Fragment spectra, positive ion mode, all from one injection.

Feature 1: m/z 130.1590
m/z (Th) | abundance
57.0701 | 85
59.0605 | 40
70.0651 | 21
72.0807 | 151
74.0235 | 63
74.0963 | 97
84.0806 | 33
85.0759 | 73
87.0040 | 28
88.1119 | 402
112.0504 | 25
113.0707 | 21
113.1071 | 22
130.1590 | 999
Ion formula C8H20N+; adduct and structure open. Likely class: Organonitrogen compounds. Confidence 1.00. RT 9.6 min.
Fragment ions: m/z 57.0701 C4H9+ loss of C4H11N; m/z 72.0807 C4H10N+ loss of C4H10; m/z 74.0963 C4H12N+ loss of C4H8; m/z 88.1119 C5H14N+ loss of C3H6; m/z 130.1590 precursor

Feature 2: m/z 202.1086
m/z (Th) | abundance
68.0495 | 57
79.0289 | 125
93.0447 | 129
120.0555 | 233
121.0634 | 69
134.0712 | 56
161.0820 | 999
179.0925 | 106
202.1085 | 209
Ion formula C10H12N5+; adduct and structure open. Confidence 1.00. RT 9.6 min.
Fragment ions: m/z 68.0495 C4H6N+ loss of C6H6N4; m/z 79.0289 C4H3N2+ loss of C6H9N3; m/z 93.0447 C5H5N2+ loss of C5H7N3; m/z 120.0555 C6H6N3+ loss of C4H6N2; m/z 134.0712 C7H8N3+ loss of C3H4N2; m/z 161.0820 C8H9N4+ loss of C2H3N; m/z 202.1085 precursor

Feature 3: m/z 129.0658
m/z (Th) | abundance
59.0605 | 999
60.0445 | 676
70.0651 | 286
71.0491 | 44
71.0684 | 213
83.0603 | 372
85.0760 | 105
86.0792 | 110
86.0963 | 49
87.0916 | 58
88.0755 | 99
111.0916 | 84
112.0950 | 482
Ion formula C5H9N2O2+; adduct and structure open. Confidence 0.99. RT 9.6 min.
Fragment ions: m/z 59.0605 C2H7N2+ loss of C3H2O2; m/z 60.0445 C2H6NO+ loss of C3H3NO; m/z 70.0651 C4H8N+ loss of CHNO2; m/z 71.0491 C4H7O+ loss of CH2N2O; m/z 83.0603 C4H7N2+ loss of CH2O2; m/z 85.0760 C4H9N2+ loss of CO2

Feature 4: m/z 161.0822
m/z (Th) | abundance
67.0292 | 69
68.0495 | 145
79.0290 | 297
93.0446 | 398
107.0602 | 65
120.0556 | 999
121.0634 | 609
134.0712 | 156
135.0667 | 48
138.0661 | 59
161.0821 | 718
Ion formula C8H9N4+; adduct and structure open. Confidence 1.00. RT 9.6 min.
Fragment ions: m/z 67.0292 C3H3N2+ loss of C5H6N2; m/z 68.0495 C4H6N+ loss of C4H3N3; m/z 79.0290 C4H3N2+ loss of C4H6N2; m/z 93.0446 C5H5N2+ loss of C3H4N2; m/z 107.0602 C6H7N2+ loss of C2H2N2; m/z 120.0556 C6H6N3+ loss of C2H3N; m/z 121.0634 C6H7N3+•; m/z 134.0712 C7H8N3+ loss of HCN; m/z 135.0667 C6H7N4+ loss of C2H2; m/z 161.0821 precursor

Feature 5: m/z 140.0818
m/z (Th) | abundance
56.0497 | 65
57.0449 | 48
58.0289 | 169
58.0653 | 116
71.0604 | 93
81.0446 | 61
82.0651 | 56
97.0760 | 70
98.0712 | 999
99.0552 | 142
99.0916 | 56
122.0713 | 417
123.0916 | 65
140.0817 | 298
Ion C6H10N3O+, likely [M+H]+ of C6H9N3O; structure open. Confidence 0.85. RT 9.6 min.
Fragment ions: m/z 56.0497 C3H6N+ loss of C3H4N2O; m/z 57.0449 C2H5N2+ loss of C4H5NO; m/z 58.0289 C2H4NO+ loss of C4H6N2; m/z 58.0653 C3H8N+ loss of C3H2N2O; m/z 71.0604 C3H7N2+ loss of C3H3NO; m/z 81.0446 C4H5N2+ loss of C2H5NO; m/z 82.0651 C5H8N+ loss of CH2N2O; m/z 97.0760 C5H9N2+ loss of HNCO; m/z 98.0712 C4H8N3+ loss of C2H2O; m/z 99.0552 C4H7N2O+ loss of C2H3N; m/z 122.0713 C6H8N3+ loss of H2O; m/z 140.0817 precursor

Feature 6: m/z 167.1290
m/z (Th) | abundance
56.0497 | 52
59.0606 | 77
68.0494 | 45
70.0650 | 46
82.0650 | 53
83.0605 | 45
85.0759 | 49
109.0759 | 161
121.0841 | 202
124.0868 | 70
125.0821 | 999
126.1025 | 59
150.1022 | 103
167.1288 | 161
Ion formula C8H15N4+; adduct and structure open. Confidence 0.98. RT 9.6 min.
Fragment ions: m/z 56.0497 C3H6N+ loss of C5H9N3; m/z 59.0606 C2H7N2+ loss of C6H8N2; m/z 68.0494 C4H6N+ loss of C4H9N3; m/z 70.0650 C4H8N+ loss of C4H7N3; m/z 82.0650 C5H8N+ loss of C3H7N3; m/z 83.0605 C4H7N2+ loss of C4H8N2; m/z 85.0759 C4H9N2+ loss of C4H6N2; m/z 109.0759 C6H9N2+ loss of C2H6N2; m/z 124.0868 C6H10N3+ loss of C2H5N; m/z 125.0821 C5H9N4+ loss of C3H6; m/z 126.1025 C6H12N3+ loss of C2H3N; m/z 150.1022 C8H12N3+ loss of NH3; m/z 167.1288 precursor

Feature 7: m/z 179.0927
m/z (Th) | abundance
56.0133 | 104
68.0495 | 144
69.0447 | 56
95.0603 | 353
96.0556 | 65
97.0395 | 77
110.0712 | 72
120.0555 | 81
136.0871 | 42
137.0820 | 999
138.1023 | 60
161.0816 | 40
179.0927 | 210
Ion formula C8H11N4O+; adduct and structure open. Confidence 1.00. RT 9.6 min.
Fragment ions: m/z 56.0133 C2H2NO+ loss of C6H9N3; m/z 68.0495 C4H6N+ loss of C4H5N3O; m/z 69.0447 C3H5N2+ loss of C5H6N2O; m/z 95.0603 C5H7N2+ loss of C3H4N2O; m/z 96.0556 C4H6N3+ loss of C4H5NO; m/z 97.0395 C4H5N2O+ loss of C4H6N2; m/z 110.0712 C5H8N3+ loss of C3H3NO; m/z 120.0555 C6H6N3+ loss of C2H5NO; m/z 136.0871 C7H10N3+ loss of HNCO; m/z 137.0820 C6H9N4+ loss of C2H2O; m/z 161.0816 C8H9N4+ loss of H2O; m/z 179.0927 precursor

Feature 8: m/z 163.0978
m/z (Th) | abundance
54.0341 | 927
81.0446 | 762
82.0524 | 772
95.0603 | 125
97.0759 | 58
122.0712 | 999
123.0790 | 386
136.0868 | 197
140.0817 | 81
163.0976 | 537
Ion formula C8H11N4+; adduct and structure open. Confidence 1.00. RT 9.6 min.
Fragment ions: m/z 54.0341 C3H4N+ loss of C5H7N3; m/z 81.0446 C4H5N2+ loss of C4H6N2; m/z 95.0603 C5H7N2+ loss of C3H4N2; m/z 97.0759 C5H9N2+ loss of C3H2N2; m/z 122.0712 C6H8N3+ loss of C2H3N; m/z 123.0790 C6H9N3+•; m/z 136.0868 C7H10N3+ loss of HCN; m/z 163.0976 precursor

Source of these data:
Sample origin: Mus musculus
Mass spectrometer: Q Exactive
Study: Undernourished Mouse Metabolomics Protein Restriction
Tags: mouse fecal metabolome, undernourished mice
